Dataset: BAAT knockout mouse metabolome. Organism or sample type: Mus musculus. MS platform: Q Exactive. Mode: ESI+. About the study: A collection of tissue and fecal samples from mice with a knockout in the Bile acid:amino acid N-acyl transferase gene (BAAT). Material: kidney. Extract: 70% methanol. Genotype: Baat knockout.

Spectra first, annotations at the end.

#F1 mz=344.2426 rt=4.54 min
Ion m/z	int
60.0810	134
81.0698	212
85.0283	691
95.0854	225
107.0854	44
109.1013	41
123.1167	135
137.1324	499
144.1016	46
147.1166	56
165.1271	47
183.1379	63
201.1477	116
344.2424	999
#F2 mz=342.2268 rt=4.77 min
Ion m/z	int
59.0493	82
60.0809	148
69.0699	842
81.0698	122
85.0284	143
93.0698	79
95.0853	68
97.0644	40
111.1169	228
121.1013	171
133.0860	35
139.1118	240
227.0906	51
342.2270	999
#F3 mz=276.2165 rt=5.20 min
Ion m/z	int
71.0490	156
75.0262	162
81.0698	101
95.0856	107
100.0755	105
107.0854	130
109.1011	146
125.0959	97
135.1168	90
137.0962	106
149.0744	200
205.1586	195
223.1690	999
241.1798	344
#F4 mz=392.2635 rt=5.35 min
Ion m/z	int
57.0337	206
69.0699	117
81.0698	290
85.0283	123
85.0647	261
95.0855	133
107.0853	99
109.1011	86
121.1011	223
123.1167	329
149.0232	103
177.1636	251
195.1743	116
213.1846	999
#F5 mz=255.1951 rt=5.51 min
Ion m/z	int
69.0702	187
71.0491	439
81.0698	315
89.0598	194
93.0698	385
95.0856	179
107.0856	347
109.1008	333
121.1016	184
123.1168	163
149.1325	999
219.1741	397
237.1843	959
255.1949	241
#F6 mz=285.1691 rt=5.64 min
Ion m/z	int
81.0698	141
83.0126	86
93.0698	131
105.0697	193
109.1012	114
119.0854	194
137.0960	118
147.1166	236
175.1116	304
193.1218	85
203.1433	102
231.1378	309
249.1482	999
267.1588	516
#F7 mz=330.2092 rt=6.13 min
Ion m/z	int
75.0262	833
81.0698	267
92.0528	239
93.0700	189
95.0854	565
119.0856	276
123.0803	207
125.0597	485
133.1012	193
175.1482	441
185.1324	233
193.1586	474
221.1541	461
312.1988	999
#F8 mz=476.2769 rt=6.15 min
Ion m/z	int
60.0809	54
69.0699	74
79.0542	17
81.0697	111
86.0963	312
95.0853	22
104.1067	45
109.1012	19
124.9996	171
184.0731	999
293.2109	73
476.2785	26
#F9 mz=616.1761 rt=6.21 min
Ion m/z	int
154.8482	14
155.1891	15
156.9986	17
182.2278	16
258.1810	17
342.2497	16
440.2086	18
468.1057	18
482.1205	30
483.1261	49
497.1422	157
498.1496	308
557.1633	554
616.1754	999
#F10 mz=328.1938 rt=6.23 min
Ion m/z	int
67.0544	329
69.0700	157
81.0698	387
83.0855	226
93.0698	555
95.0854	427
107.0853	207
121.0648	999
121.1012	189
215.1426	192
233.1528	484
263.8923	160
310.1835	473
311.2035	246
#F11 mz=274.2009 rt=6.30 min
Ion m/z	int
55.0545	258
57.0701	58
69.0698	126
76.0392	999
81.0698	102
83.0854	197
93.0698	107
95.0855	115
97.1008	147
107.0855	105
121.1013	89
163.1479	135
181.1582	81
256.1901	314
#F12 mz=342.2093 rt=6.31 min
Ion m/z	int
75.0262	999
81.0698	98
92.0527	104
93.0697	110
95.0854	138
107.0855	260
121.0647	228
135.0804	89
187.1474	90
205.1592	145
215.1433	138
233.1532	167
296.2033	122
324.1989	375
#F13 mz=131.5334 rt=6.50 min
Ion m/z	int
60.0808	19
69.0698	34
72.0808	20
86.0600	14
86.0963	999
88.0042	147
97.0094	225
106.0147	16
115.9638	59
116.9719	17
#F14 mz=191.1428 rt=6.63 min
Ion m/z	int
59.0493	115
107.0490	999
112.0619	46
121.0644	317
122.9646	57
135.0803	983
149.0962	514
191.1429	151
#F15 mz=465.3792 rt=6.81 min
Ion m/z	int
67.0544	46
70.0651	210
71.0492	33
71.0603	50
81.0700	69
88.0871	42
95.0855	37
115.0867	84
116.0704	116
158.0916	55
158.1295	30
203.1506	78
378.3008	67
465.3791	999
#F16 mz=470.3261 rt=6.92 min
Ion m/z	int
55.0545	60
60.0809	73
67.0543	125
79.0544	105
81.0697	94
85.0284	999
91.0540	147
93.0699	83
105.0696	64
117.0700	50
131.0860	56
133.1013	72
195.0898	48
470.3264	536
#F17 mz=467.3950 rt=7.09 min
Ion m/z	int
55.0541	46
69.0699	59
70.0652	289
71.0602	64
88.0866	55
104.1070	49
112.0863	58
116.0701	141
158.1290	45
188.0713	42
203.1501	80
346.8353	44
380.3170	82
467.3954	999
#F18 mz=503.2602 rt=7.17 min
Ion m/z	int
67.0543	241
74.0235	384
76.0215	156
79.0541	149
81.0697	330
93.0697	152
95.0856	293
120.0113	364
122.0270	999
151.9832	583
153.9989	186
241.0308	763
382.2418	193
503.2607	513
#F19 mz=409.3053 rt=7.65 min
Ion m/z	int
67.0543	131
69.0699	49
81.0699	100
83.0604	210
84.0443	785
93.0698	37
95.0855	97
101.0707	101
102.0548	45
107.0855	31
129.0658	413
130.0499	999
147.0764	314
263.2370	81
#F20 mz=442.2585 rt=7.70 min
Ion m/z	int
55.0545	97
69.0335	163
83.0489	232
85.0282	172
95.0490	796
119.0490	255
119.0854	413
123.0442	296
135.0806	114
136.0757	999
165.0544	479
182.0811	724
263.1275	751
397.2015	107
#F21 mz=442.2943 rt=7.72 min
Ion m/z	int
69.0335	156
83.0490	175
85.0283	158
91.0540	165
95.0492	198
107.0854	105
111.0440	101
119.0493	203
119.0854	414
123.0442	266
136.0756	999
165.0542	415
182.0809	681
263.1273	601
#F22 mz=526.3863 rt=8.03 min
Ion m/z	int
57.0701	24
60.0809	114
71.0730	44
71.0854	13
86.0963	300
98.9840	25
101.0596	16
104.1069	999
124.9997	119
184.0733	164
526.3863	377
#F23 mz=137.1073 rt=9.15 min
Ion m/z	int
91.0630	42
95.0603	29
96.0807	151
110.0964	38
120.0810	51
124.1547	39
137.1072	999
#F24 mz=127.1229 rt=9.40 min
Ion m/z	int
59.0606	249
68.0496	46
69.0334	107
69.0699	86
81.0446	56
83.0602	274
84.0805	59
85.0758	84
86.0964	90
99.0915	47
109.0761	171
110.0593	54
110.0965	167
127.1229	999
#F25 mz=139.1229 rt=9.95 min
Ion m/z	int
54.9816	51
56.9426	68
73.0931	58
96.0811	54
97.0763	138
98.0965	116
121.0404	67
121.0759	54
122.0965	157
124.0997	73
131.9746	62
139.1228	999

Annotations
F1 (344.2426): CAR 11:1;O, C18H33NO5, [M+H]+; acylcarnitine by its class-specific fragments. The places of the oxygens and of any double bond are not determined.
Peak formulas, by exact mass: 60.0810 C3H10N+; 81.0698 C6H9+; 85.0283 C4H5O2+; 95.0854 C7H11+; 107.0854 C8H11+; 109.1013 C8H13+; 123.1167 C9H15+; 137.1324 C10H17+; 144.1016 C7H14NO2+; 147.1166 C11H15+ loss of C7H19NO5; 165.1271 C11H17O+ loss of C7H17NO4; 183.1379 C11H19O2+ loss of C7H15NO3; 201.1477 C11H21O3+ loss of C7H13NO2; 344.2424 C18H34NO5+ (precursor)
F2 (342.2268): Composition C18H32NO5+; not identified further. (p = 0.92).
Peak formulas, by exact mass: 59.0493 C3H7O+; 60.0809 C3H10N+; 69.0699 C5H9+; 81.0698 C6H9+; 85.0284 C4H5O2+; 93.0698 C7H9+; 95.0853 C7H11+; 97.0644 C6H9O+; 111.1169 C8H15+; 121.1013 C9H13+; 139.1118 C9H15O+; 227.0906 C11H15O5+ loss of C7H17N; 342.2270 C18H32NO5+ (precursor)
F3 (276.2165): Composition C14H30NO4+; not identified further. (p = 1.00).
Peak formulas, by exact mass: 71.0490 C4H7O+; 81.0698 C6H9+ loss of C8H21NO4; 95.0856 C7H11+ loss of C7H19NO4; 107.0854 C8H11+ loss of C6H19NO4; 109.1011 C8H13+ loss of C6H17NO4; 125.0959 C8H13O+ loss of C6H17NO3; 135.1168 C10H15+ loss of C4H15NO4; 137.0962 C9H13O+ loss of C5H17NO3; 205.1586 C14H21O+ loss of H9NO3; 223.1690 C14H23O2+ loss of 2 H2O + NH3; 241.1798 C14H25O3+ loss of H2O + NH3
F4 (392.2635): Ion C19H38NO7+, likely [M+NH4]+ of C19H34O7; structure open. (p = 0.99).
Peak formulas, by exact mass: 57.0337 C3H5O+; 69.0699 C5H9+; 81.0698 C6H9+; 85.0283 C4H5O2+; 85.0647 C5H9O+; 95.0855 C7H11+; 107.0853 C8H11+; 109.1011 C8H13+; 121.1011 C9H13+; 123.1167 C9H15+; 149.0232 C8H5O3+; 177.1636 C13H21+; 195.1743 C13H23O+ loss of C6H15NO6; 213.1846 C13H25O2+ loss of C6H13NO5
F5 (255.1951): Composition C15H27O3+; not identified further.
Peak formulas, by exact mass: 69.0702 C5H9+ loss of C10H18O3; 71.0491 C4H7O+ loss of C11H20O2; 81.0698 C6H9+ loss of C9H18O3; 93.0698 C7H9+ loss of C8H18O3; 95.0856 C7H11+ loss of C8H16O3; 107.0856 C8H11+ loss of C7H16O3; 109.1008 C8H13+ loss of C7H14O3; 121.1016 C9H13+ loss of C6H14O3; 123.1168 C9H15+ loss of C6H12O3; 149.1325 C11H17+ loss of C4H10O3; 219.1741 C15H23O+ loss of 2 H2O; 237.1843 C15H25O2+ loss of H2O; 255.1949 C15H27O3+ (precursor)
F6 (285.1691): Composition C15H25O5+; not identified further.
Peak formulas, by exact mass: 81.0698 C6H9+; 83.0126 C4H3O2+; 93.0698 C7H9+ loss of C8H16O5; 105.0697 C8H9+ loss of C7H16O5; 109.1012 C8H13+ loss of C7H12O5; 119.0854 C9H11+ loss of C6H14O5; 137.0960 C9H13O+ loss of C6H12O4; 147.1166 C11H15+ loss of C4H10O5; 175.1116 C12H15O+ loss of C3H10O4; 193.1218 C12H17O2+ loss of C3H8O3; 203.1433 C14H19O+ loss of CH6O4; 231.1378 C15H19O2+ loss of 3 H2O; 249.1482 C15H21O3+ loss of 2 H2O; 267.1588 C15H23O4+ loss of H2O
F7 (330.2092): Ion C17H32NO3S+, likely [M+H]+ of C17H31NO3S; structure open. (p = 0.86).
Peak formulas, by exact mass: 75.0262 C3H7S+; 81.0698 C6H9+; 92.0528 C3H10NS+; 93.0700 C7H9+; 95.0854 C7H11+; 119.0856 C9H11+; 123.0803 C8H11O+; 125.0597 C7H9O2+; 133.1012 C10H13+ loss of C7H19NO3S; 175.1482 C13H19+ loss of C4H13NO3S; 185.1324 C14H17+ loss of C3H15NO3S; 193.1586 C13H21O+ loss of C4H11NO2S; 221.1541 C14H21O2+ loss of C3H11NOS; 312.1988 C17H30NO2S+ loss of H2O
F8 (476.2769): [M+H]+ of LPC 15:3, C23H42NO7P (rule-based lipid annotation).
Peak formulas, by exact mass: 60.0809 C3H10N+; 69.0699 C5H9+; 81.0697 C6H9+; 86.0963 C5H12N+; 104.1067 C5H14NO+; 124.9996 C2H6O4P+; 184.0731 C5H15NO4P+; 293.2109 C18H29O3+ loss of C5H14NO4P; 476.2785 C23H43NO7P+ (precursor)
F9 (616.1761): No annotation.
F10 (328.1938): Composition C17H30NO3S+; not identified further.
Peak formulas, by exact mass: 67.0544 C5H7+; 69.0700 C5H9+; 81.0698 C6H9+; 83.0855 C6H11+; 93.0698 C7H9+; 95.0854 C7H11+; 107.0853 C8H11+; 121.0648 C8H9O+; 121.1012 C9H13+; 215.1426 C15H19O+ loss of C2H11NO2S; 233.1528 C15H21O2+ loss of C2H9NOS; 310.1835 C17H28NO2S+ loss of H2O
F11 (274.2009): C14H27NO4, seen as [M+H]+. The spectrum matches 3-hydroxylauroyl glycine, CCCCCCCCCC(O)CC(=O)NCC(=O)O (MSI level 2). Chain isomers are possible.
Peak formulas, by exact mass: 55.0545 C4H7+; 57.0701 C4H9+; 69.0698 C5H9+; 76.0392 C2H6NO2+ loss of C12H22O2; 81.0698 C6H9+ loss of C8H19NO4; 83.0854 C6H11+ loss of C8H17NO4; 93.0698 C7H9+ loss of C7H19NO4; 95.0855 C7H11+ loss of C7H17NO4; 97.1008 C7H13+ loss of C7H15NO4; 107.0855 C8H11+ loss of C6H17NO4; 121.1013 C9H13+ loss of C5H15NO4; 163.1479 C12H19+ loss of C2H9NO4; 181.1582 C12H21O+ loss of C2H7NO3; 256.1901 C14H26NO3+ loss of H2O
F12 (342.2093): Ion C18H32NO3S+, likely [M+H]+ of C18H31NO3S; structure open.
Peak formulas, by exact mass: 75.0262 C3H7S+; 81.0698 C6H9+; 92.0527 C3H10NS+; 93.0697 C7H9+; 95.0854 C7H11+; 107.0855 C8H11+; 121.0647 C8H9O+; 135.0804 C9H11O+; 187.1474 C14H19+ loss of C4H13NO3S; 205.1592 C14H21O+ loss of C4H11NO2S; 215.1433 C15H19O+ loss of C3H13NO2S; 233.1532 C15H21O2+ loss of C3H11NOS; 296.2033 C17H30NOS+ loss of CH2O2; 324.1989 C18H30NO2S+ loss of H2O
F13 (131.5334): No annotation.
F14 (191.1428): Composition C13H19O+; not identified further. (p = 1.00).
Peak formulas, by exact mass: 59.0493 C3H7O+ loss of C10H12; 107.0490 C7H7O+ loss of C6H12; 121.0644 C8H9O+ loss of C5H10; 135.0803 C9H11O+ loss of C4H8; 149.0962 C10H13O+ loss of C3H6; 191.1429 C13H19O+ (precursor)
F15 (465.3792): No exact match. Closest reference: FA 18:2 amide of arginine ([M+H]+ 437.3486), shifted by +28.0313 (+C2H4). That gives C26H48N4O3 ([M+H]+). The scaffold is a hypothesis.
Peak formulas, by exact mass: 67.0544 C5H7+; 70.0651 C4H8N+; 71.0492 C4H7O+; 81.0700 C6H9+; 88.0871 C3H10N3+; 95.0855 C7H11+; 115.0867 C5H11N2O+; 116.0704 C5H10NO2+; 158.0916 C6H12N3O2+; 158.1295 C7H16N3O+; 203.1506 C8H19N4O2+; 378.3008 C23H40NO3+ loss of C3H9N3; 465.3791 C26H49N4O3+ (precursor)
F16 (470.3261): Composition C29H44NO4+; not identified further. Likely class: Fatty Acyls.
Peak formulas, by exact mass: 55.0545 C4H7+; 60.0809 C3H10N+; 67.0543 C5H7+; 79.0544 C6H7+; 81.0697 C6H9+; 85.0284 C4H5O2+; 91.0540 C7H7+; 93.0699 C7H9+; 105.0696 C8H9+; 117.0700 C9H9+; 131.0860 C10H11+; 133.1013 C10H13+; 470.3264 C29H44NO4+ (precursor)
F17 (467.3950): Ion C26H51N4O3+, likely [M+H]+ of C26H50N4O3; structure open.
Peak formulas, by exact mass: 55.0541 C4H7+; 69.0699 C5H9+; 70.0652 C4H8N+; 71.0602 C3H7N2+; 88.0866 C3H10N3+; 104.1070 C5H14NO+; 112.0863 C5H10N3+; 116.0701 C5H10NO2+; 158.1290 C7H16N3O+; 188.0713 C11H10NO2+; 203.1501 C8H19N4O2+; 380.3170 C23H42NO3+ loss of C3H9N3; 467.3954 C26H51N4O3+ (precursor)
F18 (503.2602): Ion C24H43N2O5S2+, likely [M+H]+ of C24H42N2O5S2; structure open. Likely class: Carboxylic acids and derivatives. (p = 0.92).
Peak formulas, by exact mass: 67.0543 C5H7+; 74.0235 C2H4NO2+; 76.0215 C2H6NS+; 79.0541 C6H7+; 81.0697 C6H9+; 93.0697 C7H9+; 95.0856 C7H11+; 120.0113 C3H6NO2S+; 122.0270 C3H8NO2S+; 151.9832 C3H6NO2S2+; 153.9989 C3H8NO2S2+; 382.2418 C21H36NO3S+ loss of C3H7NO2S; 503.2607 C24H43N2O5S2+ (precursor)
F19 (409.3053): Composition C23H41N2O4+; not identified further. Likely class: Carboxylic acids and derivatives.
Peak formulas, by exact mass: 67.0543 C5H7+; 69.0699 C5H9+; 81.0699 C6H9+; 83.0604 C4H7N2+; 84.0443 C4H6NO+; 95.0855 C7H11+; 101.0707 C4H9N2O+; 102.0548 C4H8NO2+; 129.0658 C5H9N2O2+; 130.0499 C5H8NO3+; 147.0764 C5H11N2O3+; 263.2370 C18H31O+ loss of C5H10N2O3
F20 (442.2585): The ion is best explained as C26H36NO5+.
Peak formulas, by exact mass: 55.0545 C4H7+; 69.0335 C4H5O+; 83.0489 C5H7O+; 85.0282 C4H5O2+; 95.0490 C6H7O+; 119.0490 C8H7O+; 119.0854 C9H11+; 123.0442 C7H7O2+; 135.0806 C9H11O+; 136.0757 C8H10NO+; 165.0544 C9H9O3+; 182.0811 C9H12NO3+; 263.1275 C15H19O4+ loss of C11H17NO; 397.2015 C24H29O5+ loss of C2H7N
F21 (442.2943): C27H39NO4, [M+H]+: FA 18:3 amide of tyrosine or an isomer (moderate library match).
Peak formulas, by exact mass: 91.0540 C7H7+; 95.0492 C6H7O+; 107.0854 C8H11+; 119.0493 C8H7O+; 119.0854 C9H11+; 123.0442 C7H7O2+; 136.0756 C8H10NO+; 165.0542 C9H9O3+; 182.0809 C9H12NO3+
F22 (526.3863): Composition C26H57NO7P+; not identified further. Likely class: Glycerophospholipids. (p = 1.00).
Peak formulas, by exact mass: 60.0809 C3H10N+; 86.0963 C5H12N+; 104.1069 C5H14NO+; 124.9997 C2H6O4P+; 184.0733 C5H15NO4P+; 526.3863 C26H57NO7P+ (precursor)
F23 (137.1073): Composition C8H13N2+; not identified further. (p = 0.99).
Peak formulas, by exact mass: 95.0603 C5H7N2+ loss of C3H6; 96.0807 C6H10N+ loss of C2H3N; 110.0964 C7H12N+ loss of HCN; 120.0810 C8H10N+ loss of NH3; 137.1072 C8H13N2+ (precursor)
F24 (127.1229): Composition C7H15N2+; not identified further. (p = 1.00).
Peak formulas, by exact mass: 59.0606 C2H7N2+ loss of C5H8; 68.0496 C4H6N+ loss of C3H9N; 69.0699 C5H9+ loss of C2H6N2; 83.0602 C4H7N2+ loss of C3H8; 84.0805 C5H10N+ loss of C2H5N; 85.0758 C4H9N2+ loss of C3H6; 86.0964 C5H12N+ loss of C2H3N; 99.0915 C5H11N2+ loss of C2H4; 110.0965 C7H12N+ loss of NH3; 127.1229 C7H15N2+ (precursor)
F25 (139.1229): Composition C8H15N2+; not identified further.
Peak formulas, by exact mass: 96.0811 C6H10N+ loss of C2H5N; 97.0763 C5H9N2+ loss of C3H6; 98.0965 C6H12N+ loss of C2H3N; 122.0965 C8H12N+ loss of NH3; 139.1228 C8H15N2+ (precursor)
